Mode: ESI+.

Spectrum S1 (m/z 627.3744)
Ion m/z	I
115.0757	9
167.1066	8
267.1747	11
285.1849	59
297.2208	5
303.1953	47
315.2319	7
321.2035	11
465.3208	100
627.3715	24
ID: Ion C33H55O11+, likely [M+H]+ of C33H54O11; structure open. Class: Steroids and steroid derivatives. Estimated probability 0.95. RT = 5.4 min.
Assigned peaks: 627.3715 = C33H55O11+ (precursor); 465.3208 = C27H45O6+ (C6H10O5 lost); 315.2319 = C21H31O2+; 303.1953 = C19H27O3+; 297.2208 = C21H29O+; 285.1849 = C19H25O2+; 267.1747 = C19H23O+; 167.1066 = C10H15O2+; 115.0757 = C6H11O2+

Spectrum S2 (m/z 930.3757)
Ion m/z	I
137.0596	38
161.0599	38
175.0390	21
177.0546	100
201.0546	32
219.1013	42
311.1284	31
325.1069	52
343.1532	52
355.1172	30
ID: Not annotated. RT = 5.3 min

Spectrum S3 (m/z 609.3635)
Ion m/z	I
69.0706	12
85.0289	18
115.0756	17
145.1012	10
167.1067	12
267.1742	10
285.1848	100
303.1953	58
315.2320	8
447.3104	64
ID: Ion C33H53O10+, likely [M+H]+ of C33H52O10; structure open. Estimated probability 0.76. RT = 5.1 min.
Assigned peaks: 447.3104 = C27H43O5+ (C6H10O5 lost); 315.2320 = C21H31O2+; 303.1953 = C19H27O3+; 285.1848 = C19H25O2+; 267.1742 = C19H23O+; 167.1067 = C10H15O2+; 145.1012 = C11H13+; 115.0756 = C6H11O2+; 85.0289 = C4H5O2+; 69.0706 = C5H9+

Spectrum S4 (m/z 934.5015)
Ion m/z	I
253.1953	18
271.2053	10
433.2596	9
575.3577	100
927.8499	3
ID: Ion C45H76NO19+, likely [M+NH4]+ of C45H72O19; structure open. Class: Steroids and steroid derivatives. Estimated probability 0.97. RT = 5.2 min.
Assigned peaks: 575.3577 = C33H51O8+; 433.2596 = C25H37O6+; 271.2053 = C19H27O+; 253.1953 = C19H25+

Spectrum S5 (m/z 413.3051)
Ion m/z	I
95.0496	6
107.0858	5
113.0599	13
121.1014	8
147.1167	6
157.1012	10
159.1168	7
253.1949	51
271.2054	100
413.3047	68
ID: The ion is C27H41O3+. Class: Steroids and steroid derivatives. Estimated probability 0.99. RT = 5.2 min.
Assigned peaks: 413.3047 = C27H41O3+ (precursor); 271.2054 = C19H27O+ (C8H14O2 lost); 253.1949 = C19H25+ (C8H16O3 lost); 159.1168 = C12H15+; 157.1012 = C12H13+; 147.1167 = C11H15+; 121.1014 = C9H13+; 113.0599 = C6H9O2+; 107.0858 = C8H11+; 95.0496 = C6H7O+

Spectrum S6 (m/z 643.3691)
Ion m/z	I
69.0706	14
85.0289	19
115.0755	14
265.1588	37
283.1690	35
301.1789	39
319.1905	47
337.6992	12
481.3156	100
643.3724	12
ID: Ion C33H55O12+, likely [M+H]+ of C33H54O12; structure open. Estimated probability 0.97. RT = 5.3 min.
Assigned peaks: 643.3724 = C33H55O12+ (precursor); 481.3156 = C27H45O7+ (C6H10O5 lost); 319.1905 = C19H27O4+; 301.1789 = C19H25O3+; 283.1690 = C19H23O2+; 265.1588 = C19H21O+; 115.0755 = C6H11O2+; 85.0289 = C4H5O2+; 69.0706 = C5H9+

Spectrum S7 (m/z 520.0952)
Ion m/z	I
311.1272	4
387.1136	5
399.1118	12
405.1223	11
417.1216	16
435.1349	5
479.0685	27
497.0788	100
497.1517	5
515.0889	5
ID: No annotation. RT = 5.1 min

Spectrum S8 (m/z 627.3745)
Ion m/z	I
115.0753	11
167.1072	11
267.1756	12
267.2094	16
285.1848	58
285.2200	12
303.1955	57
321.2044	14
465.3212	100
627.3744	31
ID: Ion C33H55O11+, likely [M+H]+ of C33H54O11; structure open. Estimated probability 0.94. RT = 5.4 min.
Assigned peaks: 627.3744 = C33H55O11+ (precursor); 465.3212 = C27H45O6+ (C6H10O5 lost); 303.1955 = C19H27O3+; 285.2200 = C20H29O+; 285.1848 = C19H25O2+; 267.1756 = C19H23O+; 167.1072 = C10H15O2+; 115.0753 = C6H11O2+

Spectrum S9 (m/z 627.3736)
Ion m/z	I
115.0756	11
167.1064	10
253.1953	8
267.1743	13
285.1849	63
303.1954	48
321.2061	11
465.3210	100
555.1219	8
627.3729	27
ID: Ion C33H55O11+, likely [M+H]+ of C33H54O11; structure open. Class: Steroids and steroid derivatives. Estimated probability 0.94. RT = 5.2 min.
Assigned peaks: 627.3729 = C33H55O11+ (precursor); 465.3210 = C27H45O6+ (C6H10O5 lost); 321.2061 = C19H29O4+; 303.1954 = C19H27O3+; 285.1849 = C19H25O2+; 267.1743 = C19H23O+; 253.1953 = C19H25+; 167.1064 = C10H15O2+; 115.0756 = C6H11O2+

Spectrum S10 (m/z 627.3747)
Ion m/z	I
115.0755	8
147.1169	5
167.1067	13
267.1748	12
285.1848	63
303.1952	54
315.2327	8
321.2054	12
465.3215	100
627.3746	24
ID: Ion C33H55O11+, likely [M+H]+ of C33H54O11; structure open. Class: Steroids and steroid derivatives. Estimated probability 0.95. RT = 5.4 min.
Assigned peaks: 627.3746 = C33H55O11+ (precursor); 465.3215 = C27H45O6+ (C6H10O5 lost); 321.2054 = C19H29O4+; 315.2327 = C21H31O2+; 303.1952 = C19H27O3+; 285.1848 = C19H25O2+; 267.1748 = C19H23O+; 167.1067 = C10H15O2+; 147.1169 = C11H15+; 115.0755 = C6H11O2+

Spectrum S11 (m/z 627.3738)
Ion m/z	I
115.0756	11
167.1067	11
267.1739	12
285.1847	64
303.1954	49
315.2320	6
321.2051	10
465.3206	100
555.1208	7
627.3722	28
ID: Ion C33H55O11+, likely [M+H]+ of C33H54O11; structure open. Class: Steroids and steroid derivatives. Estimated probability 0.95. RT = 5.3 min.
Assigned peaks: 627.3722 = C33H55O11+ (precursor); 465.3206 = C27H45O6+ (C6H10O5 lost); 321.2051 = C19H29O4+; 315.2320 = C21H31O2+; 303.1954 = C19H27O3+; 285.1847 = C19H25O2+; 267.1739 = C19H23O+; 167.1067 = C10H15O2+; 115.0756 = C6H11O2+

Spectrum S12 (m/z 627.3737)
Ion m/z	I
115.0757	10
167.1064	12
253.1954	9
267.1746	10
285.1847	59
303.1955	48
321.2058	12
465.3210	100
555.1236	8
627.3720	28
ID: Ion C33H55O11+, likely [M+H]+ of C33H54O11; structure open. Class: Steroids and steroid derivatives. Estimated probability 0.94. RT = 5.2 min.
Assigned peaks: 627.3720 = C33H55O11+ (precursor); 465.3210 = C27H45O6+ (C6H10O5 lost); 321.2058 = C19H29O4+; 303.1955 = C19H27O3+; 285.1847 = C19H25O2+; 267.1746 = C19H23O+; 253.1954 = C19H25+; 167.1064 = C10H15O2+; 115.0757 = C6H11O2+

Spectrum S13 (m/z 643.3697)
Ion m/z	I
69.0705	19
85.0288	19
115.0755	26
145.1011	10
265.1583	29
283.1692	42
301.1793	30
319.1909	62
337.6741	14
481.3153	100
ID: Ion C33H55O12+, likely [M+H]+ of C33H54O12; structure open. Estimated probability 0.97. RT = 5.4 min.
Assigned peaks: 481.3153 = C27H45O7+ (C6H10O5 lost); 319.1909 = C19H27O4+; 301.1793 = C19H25O3+; 283.1692 = C19H23O2+; 265.1583 = C19H21O+; 145.1011 = C11H13+; 115.0755 = C6H11O2+; 85.0288 = C4H5O2+; 69.0705 = C5H9+

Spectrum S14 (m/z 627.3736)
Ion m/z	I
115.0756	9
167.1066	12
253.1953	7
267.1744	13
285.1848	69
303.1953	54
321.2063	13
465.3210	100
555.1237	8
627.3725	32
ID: Ion C33H55O11+, likely [M+H]+ of C33H54O11; structure open. Class: Steroids and steroid derivatives. Estimated probability 0.94. RT = 5.1 min.
Assigned peaks: 627.3725 = C33H55O11+ (precursor); 465.3210 = C27H45O6+ (C6H10O5 lost); 321.2063 = C19H29O4+; 303.1953 = C19H27O3+; 285.1848 = C19H25O2+; 267.1744 = C19H23O+; 253.1953 = C19H25+; 167.1066 = C10H15O2+; 115.0756 = C6H11O2+

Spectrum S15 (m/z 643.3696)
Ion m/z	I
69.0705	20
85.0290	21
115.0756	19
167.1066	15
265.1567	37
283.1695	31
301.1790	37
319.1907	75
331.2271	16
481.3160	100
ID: Ion C33H55O12+, likely [M+H]+ of C33H54O12; structure open. Class: Steroids and steroid derivatives. Estimated probability 0.98. RT = 5.4 min.
Assigned peaks: 481.3160 = C27H45O7+ (C6H10O5 lost); 331.2271 = C21H31O3+; 319.1907 = C19H27O4+; 301.1790 = C19H25O3+; 283.1695 = C19H23O2+; 167.1066 = C10H15O2+; 115.0756 = C6H11O2+; 85.0290 = C4H5O2+; 69.0705 = C5H9+

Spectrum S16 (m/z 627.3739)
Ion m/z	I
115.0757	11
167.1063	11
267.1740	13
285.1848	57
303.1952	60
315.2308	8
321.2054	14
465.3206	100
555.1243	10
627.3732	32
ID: Ion C33H55O11+, likely [M+H]+ of C33H54O11; structure open. Class: Steroids and steroid derivatives. Estimated probability 0.94. RT = 5.2 min.
Assigned peaks: 627.3732 = C33H55O11+ (precursor); 465.3206 = C27H45O6+ (C6H10O5 lost); 321.2054 = C19H29O4+; 315.2308 = C21H31O2+; 303.1952 = C19H27O3+; 285.1848 = C19H25O2+; 267.1740 = C19H23O+; 167.1063 = C10H15O2+; 115.0757 = C6H11O2+

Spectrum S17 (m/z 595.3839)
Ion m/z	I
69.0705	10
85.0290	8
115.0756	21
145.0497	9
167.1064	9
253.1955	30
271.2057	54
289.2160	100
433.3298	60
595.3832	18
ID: Ion C33H55O9+, likely [M+H]+ of C33H54O9; structure open. Estimated probability 0.90. RT = 5.2 min.
Assigned peaks: 595.3832 = C33H55O9+ (precursor); 433.3298 = C27H45O4+ (C6H10O5 lost); 289.2160 = C19H29O2+; 271.2057 = C19H27O+; 253.1955 = C19H25+; 167.1064 = C10H15O2+; 145.0497 = C6H9O4+; 115.0756 = C6H11O2+; 85.0290 = C4H5O2+; 69.0705 = C5H9+

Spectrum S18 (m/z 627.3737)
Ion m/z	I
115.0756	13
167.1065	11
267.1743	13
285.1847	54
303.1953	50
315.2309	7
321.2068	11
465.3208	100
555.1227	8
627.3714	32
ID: Ion C33H55O11+, likely [M+H]+ of C33H54O11; structure open. Class: Steroids and steroid derivatives. Estimated probability 0.94. RT = 5.2 min.
Assigned peaks: 627.3714 = C33H55O11+ (precursor); 465.3208 = C27H45O6+ (C6H10O5 lost); 321.2068 = C19H29O4+; 315.2309 = C21H31O2+; 303.1953 = C19H27O3+; 285.1847 = C19H25O2+; 267.1743 = C19H23O+; 167.1065 = C10H15O2+; 115.0756 = C6H11O2+

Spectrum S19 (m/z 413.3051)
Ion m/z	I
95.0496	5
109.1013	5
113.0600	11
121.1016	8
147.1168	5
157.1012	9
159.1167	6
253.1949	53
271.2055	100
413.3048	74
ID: The ion is C27H41O3+. Class: Steroids and steroid derivatives. Estimated probability 0.99. RT = 5.2 min.
Assigned peaks: 413.3048 = C27H41O3+ (precursor); 271.2055 = C19H27O+ (C8H14O2 lost); 253.1949 = C19H25+ (C8H16O3 lost); 159.1167 = C12H15+; 157.1012 = C12H13+; 147.1168 = C11H15+; 121.1016 = C9H13+; 113.0600 = C6H9O2+; 109.1013 = C8H13+; 95.0496 = C6H7O+

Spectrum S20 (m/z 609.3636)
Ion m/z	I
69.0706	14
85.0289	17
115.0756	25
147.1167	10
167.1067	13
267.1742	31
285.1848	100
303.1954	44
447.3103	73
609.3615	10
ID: Ion C33H53O10+, likely [M+H]+ of C33H52O10; structure open. Estimated probability 0.75. RT = 5.3 min.
Assigned peaks: 609.3615 = C33H53O10+ (precursor); 447.3103 = C27H43O5+ (C6H10O5 lost); 303.1954 = C19H27O3+; 285.1848 = C19H25O2+; 267.1742 = C19H23O+; 167.1067 = C10H15O2+; 147.1167 = C11H15+; 115.0756 = C6H11O2+; 85.0289 = C4H5O2+; 69.0706 = C5H9+

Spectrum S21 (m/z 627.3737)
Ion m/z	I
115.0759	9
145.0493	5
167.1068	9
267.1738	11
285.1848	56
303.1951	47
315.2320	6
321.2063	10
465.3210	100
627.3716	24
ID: Ion C33H55O11+, likely [M+H]+ of C33H54O11; structure open. Class: Steroids and steroid derivatives. Estimated probability 0.95. RT = 5.3 min.
Assigned peaks: 627.3716 = C33H55O11+ (precursor); 465.3210 = C27H45O6+ (C6H10O5 lost); 321.2063 = C19H29O4+; 315.2320 = C21H31O2+; 303.1951 = C19H27O3+; 285.1848 = C19H25O2+; 267.1738 = C19H23O+; 167.1068 = C10H15O2+; 145.0493 = C6H9O4+; 115.0759 = C6H11O2+

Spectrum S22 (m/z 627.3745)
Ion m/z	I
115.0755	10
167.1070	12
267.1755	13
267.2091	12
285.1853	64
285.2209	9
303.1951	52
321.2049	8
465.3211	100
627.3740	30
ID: Ion C33H55O11+, likely [M+H]+ of C33H54O11; structure open. Class: Steroids and steroid derivatives. Estimated probability 0.95. RT = 5.4 min.
Assigned peaks: 627.3740 = C33H55O11+ (precursor); 465.3211 = C27H45O6+ (C6H10O5 lost); 321.2049 = C19H29O4+; 303.1951 = C19H27O3+; 285.2209 = C20H29O+; 285.1853 = C19H25O2+; 267.1755 = C19H23O+; 167.1070 = C10H15O2+; 115.0755 = C6H11O2+

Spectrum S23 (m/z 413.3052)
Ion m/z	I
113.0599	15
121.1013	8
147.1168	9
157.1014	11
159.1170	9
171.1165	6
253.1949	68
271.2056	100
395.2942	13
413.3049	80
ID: The ion is C27H41O3+. Class: Steroids and steroid derivatives. Estimated probability 0.99. RT = 5.3 min.
Assigned peaks: 413.3049 = C27H41O3+ (precursor); 395.2942 = C27H39O2+ (H2O lost); 271.2056 = C19H27O+ (C8H14O2 lost); 253.1949 = C19H25+ (C8H16O3 lost); 171.1165 = C13H15+; 159.1170 = C12H15+; 157.1014 = C12H13+; 147.1168 = C11H15+; 121.1013 = C9H13+; 113.0599 = C6H9O2+

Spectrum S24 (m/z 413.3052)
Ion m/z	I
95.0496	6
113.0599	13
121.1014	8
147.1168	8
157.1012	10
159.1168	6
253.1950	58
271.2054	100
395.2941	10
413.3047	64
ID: The ion is C27H41O3+. Estimated probability 0.99. RT = 5.2 min.
Assigned peaks: 413.3047 = C27H41O3+ (precursor); 395.2941 = C27H39O2+ (H2O lost); 271.2054 = C19H27O+ (C8H14O2 lost); 253.1950 = C19H25+ (C8H16O3 lost); 159.1168 = C12H15+; 157.1012 = C12H13+; 147.1168 = C11H15+; 121.1014 = C9H13+; 113.0599 = C6H9O2+; 95.0496 = C6H7O+

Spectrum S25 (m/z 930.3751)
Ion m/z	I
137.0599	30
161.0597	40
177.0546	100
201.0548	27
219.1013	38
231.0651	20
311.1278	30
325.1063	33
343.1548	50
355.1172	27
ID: No confident match or formula. RT = 5.3 min

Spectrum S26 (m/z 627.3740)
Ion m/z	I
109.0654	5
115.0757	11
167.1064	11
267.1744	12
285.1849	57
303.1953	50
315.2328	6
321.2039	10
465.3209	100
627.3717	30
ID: Ion C33H55O11+, likely [M+H]+ of C33H54O11; structure open. Class: Steroids and steroid derivatives. Estimated probability 0.95. RT = 5.3 min.
Assigned peaks: 627.3717 = C33H55O11+ (precursor); 465.3209 = C27H45O6+ (C6H10O5 lost); 315.2328 = C21H31O2+; 303.1953 = C19H27O3+; 285.1849 = C19H25O2+; 267.1744 = C19H23O+; 167.1064 = C10H15O2+; 115.0757 = C6H11O2+; 109.0654 = C7H9O+

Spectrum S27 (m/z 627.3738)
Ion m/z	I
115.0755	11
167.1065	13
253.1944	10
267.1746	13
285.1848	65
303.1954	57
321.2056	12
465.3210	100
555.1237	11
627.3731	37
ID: Ion C33H55O11+, likely [M+H]+ of C33H54O11; structure open. Class: Steroids and steroid derivatives. Estimated probability 0.94. RT = 5.1 min.
Assigned peaks: 627.3731 = C33H55O11+ (precursor); 465.3210 = C27H45O6+ (C6H10O5 lost); 321.2056 = C19H29O4+; 303.1954 = C19H27O3+; 285.1848 = C19H25O2+; 267.1746 = C19H23O+; 253.1944 = C19H25+; 167.1065 = C10H15O2+; 115.0755 = C6H11O2+

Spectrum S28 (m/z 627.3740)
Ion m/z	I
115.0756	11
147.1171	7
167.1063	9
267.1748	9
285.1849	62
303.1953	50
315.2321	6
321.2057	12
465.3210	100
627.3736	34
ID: Ion C33H55O11+, likely [M+H]+ of C33H54O11; structure open. Class: Steroids and steroid derivatives. Estimated probability 0.95. RT = 5.3 min.
Assigned peaks: 627.3736 = C33H55O11+ (precursor); 465.3210 = C27H45O6+ (C6H10O5 lost); 321.2057 = C19H29O4+; 315.2321 = C21H31O2+; 303.1953 = C19H27O3+; 285.1849 = C19H25O2+; 267.1748 = C19H23O+; 167.1063 = C10H15O2+; 147.1171 = C11H15+; 115.0756 = C6H11O2+

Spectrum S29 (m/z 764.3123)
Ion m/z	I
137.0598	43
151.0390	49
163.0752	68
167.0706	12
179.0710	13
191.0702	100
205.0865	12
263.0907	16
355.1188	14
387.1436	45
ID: Ion C37H50NO16+, likely [M+NH4]+ of C37H46O16; structure open. Class: Lignan glycosides. Estimated probability 0.99. RT = 5.1 min.
Assigned peaks: 387.1436 = C21H23O7+; 355.1188 = C20H19O6+; 263.0907 = C14H15O5+; 205.0865 = C12H13O3+; 191.0702 = C11H11O3+; 179.0710 = C10H11O3+; 167.0706 = C9H11O3+; 163.0752 = C10H11O2+; 151.0390 = C8H7O3+; 137.0598 = C8H9O2+

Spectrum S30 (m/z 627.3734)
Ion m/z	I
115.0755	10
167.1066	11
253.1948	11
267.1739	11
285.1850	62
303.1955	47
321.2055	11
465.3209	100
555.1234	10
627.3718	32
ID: Ion C33H55O11+, likely [M+H]+ of C33H54O11; structure open. Class: Steroids and steroid derivatives. Estimated probability 0.94. RT = 5.2 min.
Assigned peaks: 627.3718 = C33H55O11+ (precursor); 465.3209 = C27H45O6+ (C6H10O5 lost); 321.2055 = C19H29O4+; 303.1955 = C19H27O3+; 285.1850 = C19H25O2+; 267.1739 = C19H23O+; 253.1948 = C19H25+; 167.1066 = C10H15O2+; 115.0755 = C6H11O2+

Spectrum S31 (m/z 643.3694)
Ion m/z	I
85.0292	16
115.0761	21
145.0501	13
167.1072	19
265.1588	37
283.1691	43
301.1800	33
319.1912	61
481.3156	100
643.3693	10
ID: Ion C33H55O12+, likely [M+H]+ of C33H54O12; structure open. Class: Steroids and steroid derivatives. Estimated probability 0.97. RT = 5.4 min.
Assigned peaks: 643.3693 = C33H55O12+ (precursor); 481.3156 = C27H45O7+ (C6H10O5 lost); 319.1912 = C19H27O4+; 301.1800 = C19H25O3+; 283.1691 = C19H23O2+; 265.1588 = C19H21O+; 167.1072 = C10H15O2+; 145.0501 = C6H9O4+; 115.0761 = C6H11O2+; 85.0292 = C4H5O2+

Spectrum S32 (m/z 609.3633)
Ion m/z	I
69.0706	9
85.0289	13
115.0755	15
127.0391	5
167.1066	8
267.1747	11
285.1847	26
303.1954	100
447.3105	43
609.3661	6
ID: Ion C33H53O10+, likely [M+H]+ of C33H52O10; structure open. Estimated probability 0.78. RT = 5.1 min.
Assigned peaks: 609.3661 = C33H53O10+ (precursor); 447.3105 = C27H43O5+ (C6H10O5 lost); 303.1954 = C19H27O3+; 285.1847 = C19H25O2+; 267.1747 = C19H23O+; 167.1066 = C10H15O2+; 127.0391 = C6H7O3+; 115.0755 = C6H11O2+; 85.0289 = C4H5O2+; 69.0706 = C5H9+

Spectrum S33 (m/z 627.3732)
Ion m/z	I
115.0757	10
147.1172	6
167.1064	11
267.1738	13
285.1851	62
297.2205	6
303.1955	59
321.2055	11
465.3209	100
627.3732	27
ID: The ion is C33H55O11+. Class: Steroids and steroid derivatives. Estimated probability 1.00. RT = 5.3 min.
Assigned peaks: 627.3732 = C33H55O11+ (precursor); 465.3209 = C27H45O6+ (C6H10O5 lost); 321.2055 = C19H29O4+; 303.1955 = C19H27O3+; 297.2205 = C21H29O+; 285.1851 = C19H25O2+; 267.1738 = C19H23O+; 167.1064 = C10H15O2+; 147.1172 = C11H15+; 115.0757 = C6H11O2+

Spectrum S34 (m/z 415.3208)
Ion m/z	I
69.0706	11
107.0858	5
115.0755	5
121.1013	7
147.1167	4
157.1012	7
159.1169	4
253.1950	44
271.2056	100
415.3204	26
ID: Putatively diosgenin (C27H42O3, [M+H]+): CC1CCC2(OC1)OC1CC3C4CC=C5CC(O)CCC5(C)C4CCC3(C)C1C2C. (Prenol lipids). RT = 5.1 min.
Assigned peaks: 415.3204 = C27H43O3+ (precursor); 271.2056 = C19H27O+ (C8H16O2 lost); 253.1950 = C19H25+ (C8H18O3 lost); 159.1169 = C12H15+; 157.1012 = C12H13+; 147.1167 = C11H15+; 121.1013 = C9H13+; 107.0858 = C8H11+; 69.0706 = C5H9+

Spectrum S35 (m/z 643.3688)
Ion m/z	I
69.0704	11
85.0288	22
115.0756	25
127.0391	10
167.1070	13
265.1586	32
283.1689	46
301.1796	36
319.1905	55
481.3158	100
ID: Ion C33H55O12+, likely [M+H]+ of C33H54O12; structure open. Class: Steroids and steroid derivatives. Estimated probability 0.98. RT = 5.1 min.
Assigned peaks: 481.3158 = C27H45O7+ (C6H10O5 lost); 319.1905 = C19H27O4+; 301.1796 = C19H25O3+; 283.1689 = C19H23O2+; 265.1586 = C19H21O+; 167.1070 = C10H15O2+; 127.0391 = C6H7O3+; 115.0756 = C6H11O2+; 85.0288 = C4H5O2+; 69.0704 = C5H9+

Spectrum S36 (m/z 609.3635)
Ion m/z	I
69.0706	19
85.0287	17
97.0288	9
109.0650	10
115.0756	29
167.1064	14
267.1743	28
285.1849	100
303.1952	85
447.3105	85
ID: Ion C33H53O10+, likely [M+H]+ of C33H52O10; structure open. Estimated probability 0.76. RT = 5.3 min.
Assigned peaks: 447.3105 = C27H43O5+ (C6H10O5 lost); 303.1952 = C19H27O3+; 285.1849 = C19H25O2+; 267.1743 = C19H23O+; 167.1064 = C10H15O2+; 115.0756 = C6H11O2+; 109.0650 = C7H9O+; 97.0288 = C5H5O2+; 85.0287 = C4H5O2+; 69.0706 = C5H9+

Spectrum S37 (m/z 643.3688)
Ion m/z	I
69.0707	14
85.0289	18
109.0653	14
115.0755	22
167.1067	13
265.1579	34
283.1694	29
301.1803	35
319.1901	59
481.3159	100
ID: Ion C33H55O12+, likely [M+H]+ of C33H54O12; structure open. Class: Steroids and steroid derivatives. Estimated probability 0.97. RT = 5.2 min.
Assigned peaks: 481.3159 = C27H45O7+ (C6H10O5 lost); 319.1901 = C19H27O4+; 301.1803 = C19H25O3+; 283.1694 = C19H23O2+; 265.1579 = C19H21O+; 167.1067 = C10H15O2+; 115.0755 = C6H11O2+; 109.0653 = C7H9O+; 85.0289 = C4H5O2+; 69.0707 = C5H9+

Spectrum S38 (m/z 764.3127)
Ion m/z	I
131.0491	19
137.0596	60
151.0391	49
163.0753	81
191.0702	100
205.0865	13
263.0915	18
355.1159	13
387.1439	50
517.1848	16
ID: Ion C37H50NO16+, likely [M+NH4]+ of C37H46O16; structure open. Estimated probability 1.00. RT = 5.1 min.
Assigned peaks: 387.1439 = C21H23O7+; 263.0915 = C14H15O5+; 205.0865 = C12H13O3+; 191.0702 = C11H11O3+; 163.0753 = C10H11O2+; 151.0391 = C8H7O3+; 137.0596 = C8H9O2+; 131.0491 = C9H7O+

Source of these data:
Organism or sample type: Clivia miniata
Mass spectrometer: Orbitrap Fusion
Run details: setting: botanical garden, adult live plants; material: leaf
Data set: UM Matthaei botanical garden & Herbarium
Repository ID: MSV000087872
